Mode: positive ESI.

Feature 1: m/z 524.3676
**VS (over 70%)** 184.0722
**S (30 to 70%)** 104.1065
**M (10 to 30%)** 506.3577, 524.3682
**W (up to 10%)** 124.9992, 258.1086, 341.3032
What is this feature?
Fragments are those of a lysophosphatidylcholine. Mass fits LPC 18:0, C26H54NO7P, as [M+H]+. Branching and the place of the chain on the backbone are not determined. Retention time: 22.2 min.
Fragment ions: m/z 104.1065 C5H14NO+ | m/z 184.0722 C5H15NO4P+ | m/z 506.3577 C26H53NO6P+ | m/z 524.3682 precursor

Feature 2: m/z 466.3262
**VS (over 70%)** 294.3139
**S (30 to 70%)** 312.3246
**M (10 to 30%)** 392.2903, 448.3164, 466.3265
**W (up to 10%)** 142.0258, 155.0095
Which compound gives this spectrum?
C23H49NO6P+; most likely C23H48NO6P as [M+H]+. No structure assigned. Class: Glycerophospholipids. Retention time: 23.6 min.
Fragment ions: m/z 294.3139 C20H40N+ | m/z 312.3246 C20H42NO+ | m/z 392.2903 C20H43NO4P+ | m/z 448.3164 C23H47NO5P+ | m/z 466.3265 precursor

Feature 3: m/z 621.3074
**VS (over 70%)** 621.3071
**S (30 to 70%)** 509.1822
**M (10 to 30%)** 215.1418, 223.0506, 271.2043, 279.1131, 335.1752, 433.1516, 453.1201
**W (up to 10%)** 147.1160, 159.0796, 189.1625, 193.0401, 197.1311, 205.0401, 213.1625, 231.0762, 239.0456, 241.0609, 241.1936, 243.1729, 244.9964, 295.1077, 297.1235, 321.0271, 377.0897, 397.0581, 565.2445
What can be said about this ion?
C33H51O7P2+; most likely C33H50O7P2 as [M+H]+. No structure assigned. Class: Benzene and substituted derivatives. Retention time: 30.4 min.
Fragment ions: m/z 147.1160 C11H15+ | m/z 159.0796 C11H11O+ | m/z 213.1625 C16H21+ | m/z 215.1418 C15H19O+ | m/z 223.0506 C11H12O3P+ | m/z 241.0609 C11H14O4P+ | m/z 241.1936 C18H25+ | m/z 243.1729 C17H23O+ | m/z 244.9964 C5H11O7P2+ | m/z 271.2043 C19H27O+ | m/z 279.1131 C15H20O3P+ | m/z 295.1077 C15H20O4P+ | m/z 297.1235 C15H22O4P+ | m/z 321.0271 C11H15O7P2+ | m/z 335.1752 C19H28O3P+ | m/z 377.0897 C15H23O7P2+ | m/z 397.0581 C17H19O7P2+ | m/z 433.1516 C19H31O7P2+ | m/z 453.1201 C21H27O7P2+ | m/z 509.1822 C25H35O7P2+ | m/z 565.2445 C29H43O7P2+ | m/z 621.3071 precursor
Candidates for C33H50O7P2 [M+H]+, with the chance of each: CC(C)(C)c1ccc(OP2OCC3(CO2)COP(=O)(Oc2ccc(C(C)(C)C)cc2C(C)(C)C)OC3)c(C(C)(C)C)c1 0.30 | CC(C)(C)c1ccc(OP2(=O)OCC3(CO2)COP(=O)(c2ccc(C(C)(C)C)cc2C(C)(C)C)OC3)c(C(C)(C)C)c1 (in silico) 0.04 | something else 0.66

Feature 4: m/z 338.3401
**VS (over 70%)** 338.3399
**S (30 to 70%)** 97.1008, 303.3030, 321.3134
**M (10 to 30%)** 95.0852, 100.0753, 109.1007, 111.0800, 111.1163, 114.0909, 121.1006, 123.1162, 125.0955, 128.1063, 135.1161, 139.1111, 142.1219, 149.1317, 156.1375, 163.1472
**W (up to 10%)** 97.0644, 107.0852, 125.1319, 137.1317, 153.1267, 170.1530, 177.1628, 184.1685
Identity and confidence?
C22H44NO+; most likely C22H43NO as [M+H]+. No structure assigned. Class: Fatty Acyls. Retention time: 31.9 min.
Fragment ions: m/z 95.0852 C7H11+ | m/z 97.0644 C6H9O+ | m/z 97.1008 C7H13+ | m/z 100.0753 C5H10NO+ | m/z 107.0852 C8H11+ | m/z 109.1007 C8H13+ | m/z 111.0800 C7H11O+ | m/z 111.1163 C8H15+ | m/z 114.0909 C6H12NO+ | m/z 121.1006 C9H13+ | m/z 123.1162 C9H15+ | m/z 125.0955 C8H13O+ | m/z 125.1319 C9H17+ | m/z 128.1063 C7H14NO+ | m/z 135.1161 C10H15+ | m/z 137.1317 C10H17+ | m/z 139.1111 C9H15O+ | m/z 142.1219 C8H16NO+ | m/z 149.1317 C11H17+ | m/z 153.1267 C10H17O+ | m/z 156.1375 C9H18NO+ | m/z 163.1472 C12H19+ | m/z 170.1530 C10H20NO+ | m/z 177.1628 C13H21+ | m/z 184.1685 C11H22NO+ | m/z 303.3030 C22H39+ | m/z 321.3134 C22H41O+ | m/z 338.3399 precursor

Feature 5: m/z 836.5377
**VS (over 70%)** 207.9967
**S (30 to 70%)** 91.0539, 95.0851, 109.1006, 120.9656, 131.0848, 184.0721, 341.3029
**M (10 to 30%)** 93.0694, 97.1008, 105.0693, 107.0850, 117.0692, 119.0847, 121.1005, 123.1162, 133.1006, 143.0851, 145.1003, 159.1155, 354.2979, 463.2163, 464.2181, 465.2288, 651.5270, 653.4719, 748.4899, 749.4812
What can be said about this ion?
Lipid PS 40:6 (C46H78NO10P, [M+H]+); chains and positions are not fixed. Retention time: 32.2 min.
Fragment ions: m/z 91.0539 C7H7+ | m/z 93.0694 C7H9+ | m/z 95.0851 C7H11+ | m/z 97.1008 C7H13+ | m/z 105.0693 C8H9+ | m/z 107.0850 C8H11+ | m/z 109.1006 C8H13+ | m/z 117.0692 C9H9+ | m/z 119.0847 C9H11+ | m/z 121.1005 C9H13+ | m/z 123.1162 C9H15+ | m/z 131.0848 C10H11+ | m/z 133.1006 C10H13+ | m/z 143.0851 C11H11+ | m/z 145.1003 C11H13+ | m/z 159.1155 C12H15+ | m/z 184.0721 C5H15NO4P+ | m/z 341.3029 C21H41O3+ | m/z 354.2979 C21H40NO3+ | m/z 464.2181 C24H35NO6P+ | m/z 748.4899 C42H71NO8P+

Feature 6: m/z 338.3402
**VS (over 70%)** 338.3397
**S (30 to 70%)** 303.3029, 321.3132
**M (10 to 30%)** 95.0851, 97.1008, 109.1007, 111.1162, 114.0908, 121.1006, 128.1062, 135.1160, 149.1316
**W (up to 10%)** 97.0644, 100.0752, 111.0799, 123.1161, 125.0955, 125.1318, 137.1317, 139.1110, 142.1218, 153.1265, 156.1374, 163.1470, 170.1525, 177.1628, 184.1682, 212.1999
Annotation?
C22H44NO+; most likely C22H43NO as [M+H]+. No structure assigned. Class: Fatty Acyls. Retention time: 33.0 min.
Fragment ions: m/z 95.0851 C7H11+ | m/z 97.0644 C6H9O+ | m/z 97.1008 C7H13+ | m/z 100.0752 C5H10NO+ | m/z 109.1007 C8H13+ | m/z 111.0799 C7H11O+ | m/z 111.1162 C8H15+ | m/z 114.0908 C6H12NO+ | m/z 121.1006 C9H13+ | m/z 123.1161 C9H15+ | m/z 125.0955 C8H13O+ | m/z 125.1318 C9H17+ | m/z 128.1062 C7H14NO+ | m/z 135.1160 C10H15+ | m/z 137.1317 C10H17+ | m/z 139.1110 C9H15O+ | m/z 142.1218 C8H16NO+ | m/z 149.1316 C11H17+ | m/z 153.1265 C10H17O+ | m/z 156.1374 C9H18NO+ | m/z 163.1470 C12H19+ | m/z 170.1525 C10H20NO+ | m/z 177.1628 C13H21+ | m/z 184.1682 C11H22NO+ | m/z 212.1999 C13H26NO+ | m/z 303.3029 C22H39+ | m/z 321.3132 C22H41O+ | m/z 338.3397 precursor

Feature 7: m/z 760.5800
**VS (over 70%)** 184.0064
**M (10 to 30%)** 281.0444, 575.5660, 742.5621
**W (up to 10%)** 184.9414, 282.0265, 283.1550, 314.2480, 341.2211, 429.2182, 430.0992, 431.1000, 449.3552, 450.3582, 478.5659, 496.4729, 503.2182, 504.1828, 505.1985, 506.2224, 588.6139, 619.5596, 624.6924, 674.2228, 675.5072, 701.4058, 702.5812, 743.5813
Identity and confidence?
Ion formula C42H83NO8P+; adduct and structure open. Class: Glycerophospholipids. Retention time: 33.8 min.

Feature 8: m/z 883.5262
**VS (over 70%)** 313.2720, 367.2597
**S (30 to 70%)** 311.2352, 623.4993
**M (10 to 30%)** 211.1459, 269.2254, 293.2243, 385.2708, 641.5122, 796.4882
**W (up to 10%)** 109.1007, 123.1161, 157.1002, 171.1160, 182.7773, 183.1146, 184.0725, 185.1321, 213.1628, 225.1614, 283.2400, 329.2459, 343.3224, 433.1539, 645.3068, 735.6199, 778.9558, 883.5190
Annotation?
Lipid PI 38:6 (C47H79O13P, [M+H]+); chains and positions are not fixed. Retention time: 35.1 min.
Fragment ions: m/z 109.1007 C8H13+ | m/z 123.1161 C9H15+ | m/z 157.1002 C12H13+ | m/z 171.1160 C13H15+ | m/z 185.1321 C14H17+ | m/z 213.1628 C16H21+ | m/z 225.1614 C10H26O3P+ | m/z 269.2254 C20H29+ | m/z 283.2400 C21H31+ | m/z 293.2243 C22H29+ | m/z 311.2352 C22H31O+ | m/z 313.2720 C19H37O3+ | m/z 329.2459 C22H33O2+ | m/z 433.1539 C26H26O4P+ | m/z 641.5122 C41H69O5+ | m/z 796.4882 C43H73O11P+• | m/z 883.5190 precursor

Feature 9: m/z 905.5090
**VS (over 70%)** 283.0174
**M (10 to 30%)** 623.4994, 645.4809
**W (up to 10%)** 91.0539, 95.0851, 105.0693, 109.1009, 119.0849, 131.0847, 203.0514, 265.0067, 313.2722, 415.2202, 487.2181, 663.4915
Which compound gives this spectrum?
Lipid PI 38:6 (C47H79O13P, [M+Na]+); chains and positions are not fixed. Retention time: 35.8 min.
Fragment ions: m/z 265.0067 C6H11NaO8P+ | m/z 283.0174 C6H13NaO9P+

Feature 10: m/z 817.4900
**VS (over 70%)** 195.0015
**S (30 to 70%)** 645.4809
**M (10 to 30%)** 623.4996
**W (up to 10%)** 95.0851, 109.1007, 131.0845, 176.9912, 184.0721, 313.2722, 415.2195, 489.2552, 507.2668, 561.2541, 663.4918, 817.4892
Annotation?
Ion formula probably C44H75NaO10P+. Retention time: 36.5 min.
Fragment ions: m/z 195.0015 C3H9NaO6P+ | m/z 817.4892 precursor

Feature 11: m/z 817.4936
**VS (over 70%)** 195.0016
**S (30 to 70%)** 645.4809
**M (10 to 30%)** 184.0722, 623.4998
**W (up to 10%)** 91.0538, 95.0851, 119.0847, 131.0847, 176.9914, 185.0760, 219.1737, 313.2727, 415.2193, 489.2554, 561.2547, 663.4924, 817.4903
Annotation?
Ion formula probably C44H75NaO10P+. Retention time: 37.5 min.
Fragment ions: m/z 176.9914 C3H7NaO5P+ | m/z 184.0722 C9H12O4+• | m/z 195.0016 C3H9NaO6P+ | m/z 817.4903 precursor

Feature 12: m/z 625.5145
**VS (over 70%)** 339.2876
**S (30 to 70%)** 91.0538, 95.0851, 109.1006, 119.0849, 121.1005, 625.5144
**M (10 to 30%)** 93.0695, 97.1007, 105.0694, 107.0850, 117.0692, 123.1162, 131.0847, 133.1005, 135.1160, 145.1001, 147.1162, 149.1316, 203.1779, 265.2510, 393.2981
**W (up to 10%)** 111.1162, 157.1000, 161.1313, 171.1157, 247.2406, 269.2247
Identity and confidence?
C41H69O4+; most likely C41H70O5 as [M+H-H2O]+. No structure assigned. Class: Glycerolipids. Retention time: 38.0 min.
Fragment ions: m/z 91.0538 C7H7+ | m/z 93.0695 C7H9+ | m/z 95.0851 C7H11+ | m/z 97.1007 C7H13+ | m/z 105.0694 C8H9+ | m/z 107.0850 C8H11+ | m/z 109.1006 C8H13+ | m/z 111.1162 C8H15+ | m/z 117.0692 C9H9+ | m/z 119.0849 C9H11+ | m/z 121.1005 C9H13+ | m/z 123.1162 C9H15+ | m/z 131.0847 C10H11+ | m/z 133.1005 C10H13+ | m/z 135.1160 C10H15+ | m/z 145.1001 C11H13+ | m/z 147.1162 C11H15+ | m/z 149.1316 C11H17+ | m/z 157.1000 C12H13+ | m/z 161.1313 C12H17+ | m/z 171.1157 C13H15+ | m/z 203.1779 C15H23+ | m/z 247.2406 C18H31+ | m/z 265.2510 C18H33O+ | m/z 269.2247 C20H29+ | m/z 339.2876 C21H39O3+ | m/z 393.2981 C24H41O4+ | m/z 625.5144 precursor

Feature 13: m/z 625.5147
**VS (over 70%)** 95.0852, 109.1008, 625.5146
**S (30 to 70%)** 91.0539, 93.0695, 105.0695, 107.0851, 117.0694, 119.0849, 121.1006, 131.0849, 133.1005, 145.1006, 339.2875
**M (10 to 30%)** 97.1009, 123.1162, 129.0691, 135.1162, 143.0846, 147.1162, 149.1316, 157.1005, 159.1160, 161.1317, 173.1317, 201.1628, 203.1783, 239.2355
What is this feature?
C41H69O4+; most likely C41H70O5 as [M+H-H2O]+. No structure assigned. Class: Glycerolipids. Retention time: 39.2 min.
Fragment ions: m/z 91.0539 C7H7+ | m/z 93.0695 C7H9+ | m/z 95.0852 C7H11+ | m/z 97.1009 C7H13+ | m/z 105.0695 C8H9+ | m/z 107.0851 C8H11+ | m/z 109.1008 C8H13+ | m/z 117.0694 C9H9+ | m/z 119.0849 C9H11+ | m/z 121.1006 C9H13+ | m/z 123.1162 C9H15+ | m/z 129.0691 C10H9+ | m/z 131.0849 C10H11+ | m/z 133.1005 C10H13+ | m/z 135.1162 C10H15+ | m/z 143.0846 C11H11+ | m/z 145.1006 C11H13+ | m/z 147.1162 C11H15+ | m/z 149.1316 C11H17+ | m/z 157.1005 C12H13+ | m/z 159.1160 C12H15+ | m/z 161.1317 C12H17+ | m/z 173.1317 C13H17+ | m/z 201.1628 C15H21+ | m/z 203.1783 C15H23+ | m/z 239.2355 C16H31O+ | m/z 339.2875 C21H39O3+ | m/z 625.5146 precursor

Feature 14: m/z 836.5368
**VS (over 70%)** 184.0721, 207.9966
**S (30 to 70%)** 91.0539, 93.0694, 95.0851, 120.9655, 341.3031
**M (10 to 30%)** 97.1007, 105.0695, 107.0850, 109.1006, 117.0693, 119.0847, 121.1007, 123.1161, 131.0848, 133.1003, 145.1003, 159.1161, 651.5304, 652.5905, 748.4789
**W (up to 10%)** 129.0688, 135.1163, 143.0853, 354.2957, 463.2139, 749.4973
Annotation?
Lipid PS 40:6 (C46H78NO10P, [M+H]+); chains and positions are not fixed. Retention time: 39.9 min.
Fragment ions: m/z 91.0539 C7H7+ | m/z 93.0694 C7H9+ | m/z 95.0851 C7H11+ | m/z 97.1007 C7H13+ | m/z 105.0695 C8H9+ | m/z 107.0850 C8H11+ | m/z 109.1006 C8H13+ | m/z 117.0693 C9H9+ | m/z 119.0847 C9H11+ | m/z 121.1007 C9H13+ | m/z 123.1161 C9H15+ | m/z 129.0688 C10H9+ | m/z 131.0848 C10H11+ | m/z 133.1003 C10H13+ | m/z 135.1163 C10H15+ | m/z 143.0853 C11H11+ | m/z 145.1003 C11H13+ | m/z 159.1161 C12H15+ | m/z 184.0721 C5H15NO4P+ | m/z 341.3031 C21H41O3+ | m/z 748.4789 C46H69O6P+•

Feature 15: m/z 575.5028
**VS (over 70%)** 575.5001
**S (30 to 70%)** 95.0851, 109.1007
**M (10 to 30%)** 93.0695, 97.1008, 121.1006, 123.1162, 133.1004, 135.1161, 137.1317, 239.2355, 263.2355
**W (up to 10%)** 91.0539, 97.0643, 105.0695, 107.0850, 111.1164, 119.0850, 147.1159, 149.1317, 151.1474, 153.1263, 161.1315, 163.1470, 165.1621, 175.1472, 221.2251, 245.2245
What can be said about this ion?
C37H67O4+; most likely C37H68O5 as [M+H-H2O]+. No structure assigned. Class: Glycerolipids. Retention time: 40.3 min.
Fragment ions: m/z 91.0539 C7H7+ | m/z 93.0695 C7H9+ | m/z 95.0851 C7H11+ | m/z 97.0643 C6H9O+ | m/z 97.1008 C7H13+ | m/z 105.0695 C8H9+ | m/z 107.0850 C8H11+ | m/z 109.1007 C8H13+ | m/z 111.1164 C8H15+ | m/z 119.0850 C9H11+ | m/z 121.1006 C9H13+ | m/z 123.1162 C9H15+ | m/z 133.1004 C10H13+ | m/z 135.1161 C10H15+ | m/z 137.1317 C10H17+ | m/z 147.1159 C11H15+ | m/z 149.1317 C11H17+ | m/z 151.1474 C11H19+ | m/z 153.1263 C10H17O+ | m/z 161.1315 C12H17+ | m/z 163.1470 C12H19+ | m/z 165.1621 C12H21+ | m/z 175.1472 C13H19+ | m/z 221.2251 C16H29+ | m/z 239.2355 C16H31O+ | m/z 245.2245 C18H29+ | m/z 263.2355 C18H31O+ | m/z 575.5001 precursor

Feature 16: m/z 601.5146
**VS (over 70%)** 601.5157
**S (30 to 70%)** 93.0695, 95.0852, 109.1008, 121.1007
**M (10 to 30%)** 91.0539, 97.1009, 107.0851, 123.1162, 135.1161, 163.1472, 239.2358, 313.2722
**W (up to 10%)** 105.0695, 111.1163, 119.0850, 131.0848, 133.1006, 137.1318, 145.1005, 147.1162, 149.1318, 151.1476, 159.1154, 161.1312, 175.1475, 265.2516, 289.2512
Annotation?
C39H69O4+; most likely C39H70O5 as [M+H-H2O]+. No structure assigned. Class: Glycerolipids. Retention time: 41.3 min.
Fragment ions: m/z 91.0539 C7H7+ | m/z 93.0695 C7H9+ | m/z 95.0852 C7H11+ | m/z 97.1009 C7H13+ | m/z 105.0695 C8H9+ | m/z 107.0851 C8H11+ | m/z 109.1008 C8H13+ | m/z 111.1163 C8H15+ | m/z 119.0850 C9H11+ | m/z 121.1007 C9H13+ | m/z 123.1162 C9H15+ | m/z 131.0848 C10H11+ | m/z 133.1006 C10H13+ | m/z 135.1161 C10H15+ | m/z 137.1318 C10H17+ | m/z 145.1005 C11H13+ | m/z 147.1162 C11H15+ | m/z 149.1318 C11H17+ | m/z 151.1476 C11H19+ | m/z 159.1154 C12H15+ | m/z 161.1312 C12H17+ | m/z 163.1472 C12H19+ | m/z 175.1475 C13H19+ | m/z 239.2358 C16H31O+ | m/z 265.2516 C18H33O+ | m/z 289.2512 C20H33O+ | m/z 313.2722 C19H37O3+ | m/z 601.5157 precursor

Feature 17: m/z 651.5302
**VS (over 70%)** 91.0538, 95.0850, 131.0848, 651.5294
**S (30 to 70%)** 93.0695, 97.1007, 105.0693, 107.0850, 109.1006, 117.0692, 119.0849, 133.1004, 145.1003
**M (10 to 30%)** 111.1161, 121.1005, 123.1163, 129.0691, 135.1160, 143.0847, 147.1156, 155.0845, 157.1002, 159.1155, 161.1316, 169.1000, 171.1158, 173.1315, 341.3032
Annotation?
C43H71O4+; most likely C43H72O5 as [M+H-H2O]+. No structure assigned. Class: Glycerolipids. Retention time: 42.3 min.
Fragment ions: m/z 91.0538 C7H7+ | m/z 93.0695 C7H9+ | m/z 95.0850 C7H11+ | m/z 97.1007 C7H13+ | m/z 105.0693 C8H9+ | m/z 107.0850 C8H11+ | m/z 109.1006 C8H13+ | m/z 111.1161 C8H15+ | m/z 117.0692 C9H9+ | m/z 119.0849 C9H11+ | m/z 121.1005 C9H13+ | m/z 123.1163 C9H15+ | m/z 129.0691 C10H9+ | m/z 131.0848 C10H11+ | m/z 133.1004 C10H13+ | m/z 135.1160 C10H15+ | m/z 143.0847 C11H11+ | m/z 145.1003 C11H13+ | m/z 147.1156 C11H15+ | m/z 155.0845 C12H11+ | m/z 157.1002 C12H13+ | m/z 159.1155 C12H15+ | m/z 161.1316 C12H17+ | m/z 169.1000 C13H13+ | m/z 171.1158 C13H15+ | m/z 173.1315 C13H17+ | m/z 341.3032 C21H41O3+ | m/z 651.5294 precursor

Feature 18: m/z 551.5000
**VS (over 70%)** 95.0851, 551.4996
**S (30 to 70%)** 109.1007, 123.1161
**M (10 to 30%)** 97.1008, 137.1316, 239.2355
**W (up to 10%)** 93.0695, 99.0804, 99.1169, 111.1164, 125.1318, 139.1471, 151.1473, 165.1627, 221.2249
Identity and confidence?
Ion formula C35H67O4+; adduct and structure open. Class: Glycerolipids. Retention time: 42.6 min.
Fragment ions: m/z 95.0851 C7H11+ | m/z 97.1008 C7H13+ | m/z 109.1007 C8H13+ | m/z 111.1164 C8H15+ | m/z 123.1161 C9H15+ | m/z 125.1318 C9H17+ | m/z 137.1316 C10H17+ | m/z 151.1473 C11H19+ | m/z 165.1627 C12H21+ | m/z 221.2249 C16H29+ | m/z 239.2355 C16H31O+ | m/z 551.4996 precursor

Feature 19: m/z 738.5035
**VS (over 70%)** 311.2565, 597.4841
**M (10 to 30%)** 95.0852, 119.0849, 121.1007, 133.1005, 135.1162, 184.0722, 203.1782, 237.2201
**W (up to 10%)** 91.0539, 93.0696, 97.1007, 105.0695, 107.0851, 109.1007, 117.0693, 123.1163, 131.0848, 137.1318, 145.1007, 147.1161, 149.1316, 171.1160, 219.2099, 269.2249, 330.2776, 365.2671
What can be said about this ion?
Ion formula C41H73NO8P+; adduct and structure open. Class: Glycerophospholipids. Retention time: 45.1 min.
Fragment ions: m/z 91.0539 C7H7+ | m/z 93.0696 C7H9+ | m/z 95.0852 C7H11+ | m/z 97.1007 C7H13+ | m/z 105.0695 C8H9+ | m/z 107.0851 C8H11+ | m/z 109.1007 C8H13+ | m/z 117.0693 C9H9+ | m/z 119.0849 C9H11+ | m/z 121.1007 C9H13+ | m/z 123.1163 C9H15+ | m/z 131.0848 C10H11+ | m/z 133.1005 C10H13+ | m/z 135.1162 C10H15+ | m/z 147.1161 C11H15+ | m/z 149.1316 C11H17+ | m/z 184.0722 C5H15NO4P+ | m/z 203.1782 C15H23+ | m/z 219.2099 C16H27+ | m/z 237.2201 C16H29O+ | m/z 269.2249 C20H29+ | m/z 311.2565 C19H35O3+ | m/z 330.2776 C22H36NO+ | m/z 365.2671 C22H37O4+ | m/z 597.4841 C39H65O4+

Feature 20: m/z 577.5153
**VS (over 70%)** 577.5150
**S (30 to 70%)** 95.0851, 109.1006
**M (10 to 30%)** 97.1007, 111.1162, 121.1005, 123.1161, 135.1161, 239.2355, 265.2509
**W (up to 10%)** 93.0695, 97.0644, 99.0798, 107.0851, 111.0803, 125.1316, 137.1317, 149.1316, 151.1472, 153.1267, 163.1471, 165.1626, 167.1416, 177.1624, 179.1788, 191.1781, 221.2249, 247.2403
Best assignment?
Ion formula C37H69O4+; adduct and structure open. Class: Glycerolipids. Retention time: 45.4 min.
Fragment ions: m/z 93.0695 C7H9+ | m/z 95.0851 C7H11+ | m/z 97.1007 C7H13+ | m/z 107.0851 C8H11+ | m/z 109.1006 C8H13+ | m/z 111.1162 C8H15+ | m/z 121.1005 C9H13+ | m/z 123.1161 C9H15+ | m/z 125.1316 C9H17+ | m/z 135.1161 C10H15+ | m/z 137.1317 C10H17+ | m/z 149.1316 C11H17+ | m/z 151.1472 C11H19+ | m/z 153.1267 C10H17O+ | m/z 163.1471 C12H19+ | m/z 165.1626 C12H21+ | m/z 221.2249 C16H29+ | m/z 239.2355 C16H31O+ | m/z 247.2403 C18H31+ | m/z 265.2509 C18H33O+ | m/z 577.5150 precursor

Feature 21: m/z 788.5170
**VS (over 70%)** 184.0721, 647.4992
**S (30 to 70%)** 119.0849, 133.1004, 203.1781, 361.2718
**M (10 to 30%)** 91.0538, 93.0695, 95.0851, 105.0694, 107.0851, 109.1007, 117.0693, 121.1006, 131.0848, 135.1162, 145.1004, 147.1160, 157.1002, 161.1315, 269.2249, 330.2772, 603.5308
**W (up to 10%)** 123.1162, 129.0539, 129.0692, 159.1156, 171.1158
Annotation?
Ion formula C45H75NO8P+; adduct and structure open. Class: Glycerophospholipids. Retention time: 45.8 min.
Fragment ions: m/z 91.0538 C7H7+ | m/z 93.0695 C7H9+ | m/z 95.0851 C7H11+ | m/z 105.0694 C8H9+ | m/z 107.0851 C8H11+ | m/z 109.1007 C8H13+ | m/z 117.0693 C9H9+ | m/z 119.0849 C9H11+ | m/z 121.1006 C9H13+ | m/z 123.1162 C9H15+ | m/z 129.0539 C6H9O3+ | m/z 129.0692 C10H9+ | m/z 131.0848 C10H11+ | m/z 133.1004 C10H13+ | m/z 135.1162 C10H15+ | m/z 145.1004 C11H13+ | m/z 147.1160 C11H15+ | m/z 157.1002 C12H13+ | m/z 159.1156 C12H15+ | m/z 161.1315 C12H17+ | m/z 171.1158 C13H15+ | m/z 184.0721 C5H15NO4P+ | m/z 203.1781 C15H23+ | m/z 269.2249 C20H29+ | m/z 330.2772 C22H36NO+ | m/z 361.2718 C23H37O3+ | m/z 603.5308 C39H71O4+ | m/z 647.4992 C43H67O4+

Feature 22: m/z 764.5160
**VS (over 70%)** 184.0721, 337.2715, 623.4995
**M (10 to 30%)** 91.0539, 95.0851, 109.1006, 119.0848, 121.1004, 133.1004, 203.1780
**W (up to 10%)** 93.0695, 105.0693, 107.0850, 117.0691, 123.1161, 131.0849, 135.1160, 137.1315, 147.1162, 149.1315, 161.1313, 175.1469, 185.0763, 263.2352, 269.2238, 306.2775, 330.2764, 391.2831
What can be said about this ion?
Ion formula C43H75NO8P+; adduct and structure open. Class: Glycerophospholipids. Retention time: 46.5 min.
Fragment ions: m/z 91.0539 C7H7+ | m/z 93.0695 C7H9+ | m/z 95.0851 C7H11+ | m/z 105.0693 C8H9+ | m/z 107.0850 C8H11+ | m/z 109.1006 C8H13+ | m/z 117.0691 C9H9+ | m/z 119.0848 C9H11+ | m/z 121.1004 C9H13+ | m/z 123.1161 C9H15+ | m/z 131.0849 C10H11+ | m/z 133.1004 C10H13+ | m/z 135.1160 C10H15+ | m/z 147.1162 C11H15+ | m/z 149.1315 C11H17+ | m/z 161.1313 C12H17+ | m/z 175.1469 C13H19+ | m/z 184.0721 C5H15NO4P+ | m/z 203.1780 C15H23+ | m/z 263.2352 C18H31O+ | m/z 269.2238 C20H29+ | m/z 306.2775 C20H36NO+ | m/z 330.2764 C22H36NO+ | m/z 337.2715 C21H37O3+ | m/z 391.2831 C24H39O4+ | m/z 623.4995 C41H67O4+

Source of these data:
Organism: Mus musculus
Instrument: LTQ Orbitrap Velos
Material: lung
Time: 1 days
Method: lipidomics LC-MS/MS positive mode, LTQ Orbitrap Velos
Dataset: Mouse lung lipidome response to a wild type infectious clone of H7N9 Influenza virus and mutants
